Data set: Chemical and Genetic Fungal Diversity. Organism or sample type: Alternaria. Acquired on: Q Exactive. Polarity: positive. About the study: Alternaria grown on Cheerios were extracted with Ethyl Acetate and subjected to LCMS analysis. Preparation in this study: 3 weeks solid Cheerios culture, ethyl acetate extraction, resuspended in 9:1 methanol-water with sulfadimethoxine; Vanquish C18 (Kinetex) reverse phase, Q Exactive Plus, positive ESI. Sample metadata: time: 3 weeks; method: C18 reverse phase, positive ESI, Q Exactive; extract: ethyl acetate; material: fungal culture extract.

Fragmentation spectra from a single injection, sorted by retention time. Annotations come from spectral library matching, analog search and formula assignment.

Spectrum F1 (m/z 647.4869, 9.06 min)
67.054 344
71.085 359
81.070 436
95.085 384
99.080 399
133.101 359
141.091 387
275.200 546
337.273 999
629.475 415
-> Tentative composition C39H67O7+. Another ion of the same compound would help confirm this.
Peak formulas, by exact mass: 67.054 = C5H7+; 71.085 = C5H11+; 81.070 = C6H9+; 95.085 = C7H11+; 99.080 = C6H11O+; 133.101 = C10H13+; 141.091 = C8H13O2+; 275.200 = C18H27O2+; 337.273 = C21H37O3+; 629.475 = C39H65O6+ (H2O lost)

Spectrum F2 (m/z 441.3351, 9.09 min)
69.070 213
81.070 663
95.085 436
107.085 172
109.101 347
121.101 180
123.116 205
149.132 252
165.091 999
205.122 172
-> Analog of Alpha-Boswellic acid (CC1(C)CCC2(C)CCC3(C)C(=CCC4C5(C)CCC(O)C(C)(C(=O)O)C5CCC43C)C2C1); mass difference -16.0313, -CH4. (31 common, 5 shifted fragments) That gives C29H44O3 ([M+H]+). The scaffold is a hypothesis.
Peak formulas, by exact mass: 69.070 = C5H9+; 81.070 = C6H9+; 95.085 = C7H11+; 107.085 = C8H11+; 109.101 = C8H13+; 123.116 = C9H15+; 149.132 = C11H17+; 205.122 = C13H17O2+

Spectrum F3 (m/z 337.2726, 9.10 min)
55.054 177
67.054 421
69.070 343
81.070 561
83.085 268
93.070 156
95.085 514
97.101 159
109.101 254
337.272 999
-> Ion formula C21H37O3+; adduct and structure open.
Peak formulas, by exact mass: 55.054 = C4H7+; 67.054 = C5H7+; 69.070 = C5H9+; 81.070 = C6H9+; 83.085 = C6H11+; 93.070 = C7H9+; 95.085 = C7H11+; 97.101 = C7H13+; 109.101 = C8H13+; 337.272 = C21H37O3+ precursor

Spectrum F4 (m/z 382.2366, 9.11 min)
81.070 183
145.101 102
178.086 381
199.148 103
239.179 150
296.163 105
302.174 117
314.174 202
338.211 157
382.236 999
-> Ion formula C24H32NO3+; adduct and structure open.
Peak formulas, by exact mass: 81.070 = C6H9+; 145.101 = C11H13+; 178.086 = C10H12NO2+; 199.148 = C15H19+; 239.179 = C18H23+; 296.163 = C19H22NO2+ (C5H10O lost); 302.174 = C18H24NO3+ (C6H8 lost); 314.174 = C19H24NO3+ (C5H8 lost); 338.211 = C22H28NO2+ (C2H4O lost); 382.236 = C24H32NO3+ precursor
Candidates for C24H33NO4 [M+H-H2O]+, with the chance of each: 11% CC=CC=CC1C=CC2CC(C)CCC2C1(C)C(=O)c1c(O)[nH]c(C(C)O)c1O; 89% something else

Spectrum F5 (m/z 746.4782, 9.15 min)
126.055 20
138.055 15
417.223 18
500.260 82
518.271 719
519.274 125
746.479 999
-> No annotation.

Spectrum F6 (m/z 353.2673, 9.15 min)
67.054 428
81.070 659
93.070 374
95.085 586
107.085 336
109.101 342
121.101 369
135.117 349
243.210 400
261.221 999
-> Ion formula C21H37O4+; adduct and structure open. Class: Fatty Acyls.
Peak formulas, by exact mass: 67.054 = C5H7+; 81.070 = C6H9+; 93.070 = C7H9+; 95.085 = C7H11+; 107.085 = C8H11+; 109.101 = C8H13+; 135.117 = C10H15+; 243.210 = C18H27+; 261.221 = C18H29O+ (C3H8O3 lost)

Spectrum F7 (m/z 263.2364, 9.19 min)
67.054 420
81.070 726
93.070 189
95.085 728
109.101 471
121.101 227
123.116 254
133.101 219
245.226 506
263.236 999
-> Ion formula C18H31O+; adduct and structure open. Class: Fatty Acyls.
Peak formulas, by exact mass: 67.054 = C5H7+; 81.070 = C6H9+; 93.070 = C7H9+; 95.085 = C7H11+; 109.101 = C8H13+; 123.116 = C9H15+; 133.101 = C10H13+; 245.226 = C18H29+ (H2O lost); 263.236 = C18H31O+ precursor

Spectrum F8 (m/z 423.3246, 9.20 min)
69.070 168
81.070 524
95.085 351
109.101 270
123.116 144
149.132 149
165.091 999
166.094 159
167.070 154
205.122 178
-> Ion formula C29H43O2+; adduct and structure open. Class: Prenol lipids.
Peak formulas, by exact mass: 69.070 = C5H9+; 81.070 = C6H9+; 95.085 = C7H11+; 109.101 = C8H13+; 123.116 = C9H15+; 149.132 = C11H17+; 165.091 = C10H13O2+; 205.122 = C13H17O2+
Candidates, with the chance of each: 30% Vatiquinone, CC(C)=CCCC(C)=CCCC(C)=CCCC(C)(O)CCC1=C(C)C(=O)C(C)=C(C)C1=O as [M+H-H2O]+; 10% CC(C)=CCCC(C)=CC=CC(C)=CCCC1(C)CCc2c(C)c(O)c(C)c(C)c2O1 as [M+H]+; 60% something else

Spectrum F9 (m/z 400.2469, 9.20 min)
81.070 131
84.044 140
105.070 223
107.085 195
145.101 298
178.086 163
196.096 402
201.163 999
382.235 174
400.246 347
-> [M+H]+, C24H33NO4, CC=CC=CC1C=CC2CC(C)CCC2C1(C)C(O)=C1C(=O)C(C(C)O)N=C1O, Altersetin [level 2] Could also be CC=CC=CC1C=CC2CC(C)CCC2C1(C)C(=O)c1c(O)[nH]c(C(C)O)c1O. Belongs to Pyrrolines.
Peak formulas, by exact mass: 81.070 = C6H9+; 84.044 = C4H6NO+; 105.070 = C8H9+; 107.085 = C8H11+; 145.101 = C11H13+; 178.086 = C10H12NO2+; 196.096 = C10H14NO3+; 201.163 = C15H21+; 400.246 = C24H34NO4+ precursor

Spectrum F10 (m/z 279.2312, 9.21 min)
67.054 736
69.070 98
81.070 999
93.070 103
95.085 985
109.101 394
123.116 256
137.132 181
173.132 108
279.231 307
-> Ion formula C18H31O2+; adduct and structure open. Class: Fatty Acyls.
Peak formulas, by exact mass: 67.054 = C5H7+; 69.070 = C5H9+; 81.070 = C6H9+; 93.070 = C7H9+; 95.085 = C7H11+; 109.101 = C8H13+; 123.116 = C9H15+; 137.132 = C10H17+; 279.231 = C18H31O2+ precursor

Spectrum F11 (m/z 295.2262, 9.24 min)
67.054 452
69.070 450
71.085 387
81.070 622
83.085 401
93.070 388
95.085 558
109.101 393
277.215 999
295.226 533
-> Ion formula C18H31O3+; adduct and structure open.
Peak formulas, by exact mass: 67.054 = C5H7+; 69.070 = C5H9+; 71.085 = C5H11+; 81.070 = C6H9+; 83.085 = C6H11+; 93.070 = C7H9+; 95.085 = C7H11+; 109.101 = C8H13+; 277.215 = C18H29O2+ (H2O lost); 295.226 = C18H31O3+ precursor

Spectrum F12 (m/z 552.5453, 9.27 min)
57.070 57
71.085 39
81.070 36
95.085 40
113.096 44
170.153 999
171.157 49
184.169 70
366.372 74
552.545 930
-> C34H70N3O2+; most likely C34H69N3O2 as [M+H]+. No structure assigned. Class: Fatty Acyls.
Peak formulas, by exact mass: 57.070 = C4H9+; 95.085 = C7H11+; 113.096 = C7H13O+; 170.153 = C10H20NO+; 184.169 = C11H22NO+; 366.372 = C24H48NO+; 552.545 = C34H70N3O2+ precursor
Candidates for C34H69N3O2 [M+H]+, with the chance of each: 12% CCCCCCCCCCCCCCCCCCCC(=O)NCCCCNCCCNC(=O)CCCCCC (in silico); 88% something else

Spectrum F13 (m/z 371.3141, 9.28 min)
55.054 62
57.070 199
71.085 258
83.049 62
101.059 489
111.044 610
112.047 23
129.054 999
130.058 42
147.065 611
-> [M+H]+, C22H42O4, CCCCC(CC)COC(=O)CCCCC(=O)OCC(CC)CCCC, Di(2-ethylhexyl) adipate [level 2]. Class: Lipids and lipid-like molecules > Fatty Acyls.
Peak formulas, by exact mass: 55.054 = C4H7+; 57.070 = C4H9+ (piece *CCCC); 71.085 = C5H11+; 83.049 = C5H7O+; 101.059 = C5H9O2+; 111.044 = C6H7O2+; 129.054 = C6H9O3+; 147.065 = C6H11O4+

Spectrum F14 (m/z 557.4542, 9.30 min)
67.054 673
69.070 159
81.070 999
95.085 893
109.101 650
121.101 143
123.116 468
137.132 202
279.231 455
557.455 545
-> Ion formula C36H61O4+; adduct and structure open. Class: Fatty Acyls.
Peak formulas, by exact mass: 67.054 = C5H7+; 69.070 = C5H9+; 81.070 = C6H9+; 95.085 = C7H11+; 109.101 = C8H13+; 123.116 = C9H15+; 137.132 = C10H17+; 279.231 = C18H31O2+; 557.455 = C36H61O4+ precursor

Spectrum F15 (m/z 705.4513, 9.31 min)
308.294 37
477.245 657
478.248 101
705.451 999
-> Unknown.

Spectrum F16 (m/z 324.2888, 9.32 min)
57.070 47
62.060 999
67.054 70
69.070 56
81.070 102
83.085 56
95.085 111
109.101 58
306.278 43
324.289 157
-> [M+H]+ of NAE 18:2, C20H37NO2.
Peak formulas, by exact mass: 57.070 = C4H9+; 62.060 = C2H8NO+; 67.054 = C5H7+; 69.070 = C5H9+; 81.070 = C6H9+; 83.085 = C6H11+; 95.085 = C7H11+; 109.101 = C8H13+; 306.278 = C20H36NO+ (H2O lost); 324.289 = C20H38NO2+ precursor

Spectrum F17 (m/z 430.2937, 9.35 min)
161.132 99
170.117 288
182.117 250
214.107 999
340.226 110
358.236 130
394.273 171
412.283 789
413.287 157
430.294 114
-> [M+H]+ of C26H39NO4; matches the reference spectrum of CCC(C)c1c(O)c(C(=O)C2C3C(C)CC(C)CC3C=CC2C2(C)OC2C)c(O)n1C.
Peak formulas, by exact mass: 161.132 = C12H17+; 170.117 = C9H16NO2+ (piece *c1c(O)c(C(C)CC)n(C)c1O); 182.117 = C10H16NO2+; 214.107 = C10H16NO4+; 340.226 = C22H30NO2+ (C4H10O2 lost); 358.236 = C22H32NO3+ (piece *C1C=CC2CC(C)CC(C)C2C1C(=O)c1c(O)c(C(C)CC)n(C)c1O); 394.273 = C26H36NO2+ (2 H2O lost); 412.283 = C26H38NO3+ (H2O lost); 430.294 = C26H40NO4+ precursor

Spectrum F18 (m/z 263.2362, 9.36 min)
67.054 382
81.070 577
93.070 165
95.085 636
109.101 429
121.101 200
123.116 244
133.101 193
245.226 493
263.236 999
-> Ion formula C18H31O+; adduct and structure open. Class: Fatty Acyls.
Peak formulas, by exact mass: 67.054 = C5H7+; 81.070 = C6H9+; 93.070 = C7H9+; 95.085 = C7H11+; 109.101 = C8H13+; 123.116 = C9H15+; 133.101 = C10H13+; 245.226 = C18H29+ (H2O lost); 263.236 = C18H31O+ precursor

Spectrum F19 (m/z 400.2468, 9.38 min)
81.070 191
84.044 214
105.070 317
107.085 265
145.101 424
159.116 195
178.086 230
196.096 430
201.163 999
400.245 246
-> [M+H]+ of C24H33NO4. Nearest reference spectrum Altersetin, CC=CC=CC1C=CC2CC(C)CCC2C1(C)C(O)=C1C(=O)C(C(C)O)N=C1O; the fit is partial, so an isomer is as likely. Ambiguous: CC=CC=CC1C=CC2CC(C)CCC2C1(C)C(=O)c1c(O)[nH]c(C(C)O)c1O fits too. Belongs to Pyrrolines.
Peak formulas, by exact mass: 81.070 = C6H9+; 84.044 = C4H6NO+; 105.070 = C8H9+; 107.085 = C8H11+; 145.101 = C11H13+; 159.116 = C12H15+; 178.086 = C10H12NO2+; 196.096 = C10H14NO3+; 201.163 = C15H21+; 400.245 = C24H34NO4+ precursor

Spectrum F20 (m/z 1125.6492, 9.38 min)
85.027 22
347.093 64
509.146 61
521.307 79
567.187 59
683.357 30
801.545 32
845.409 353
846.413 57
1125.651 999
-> Unassigned.
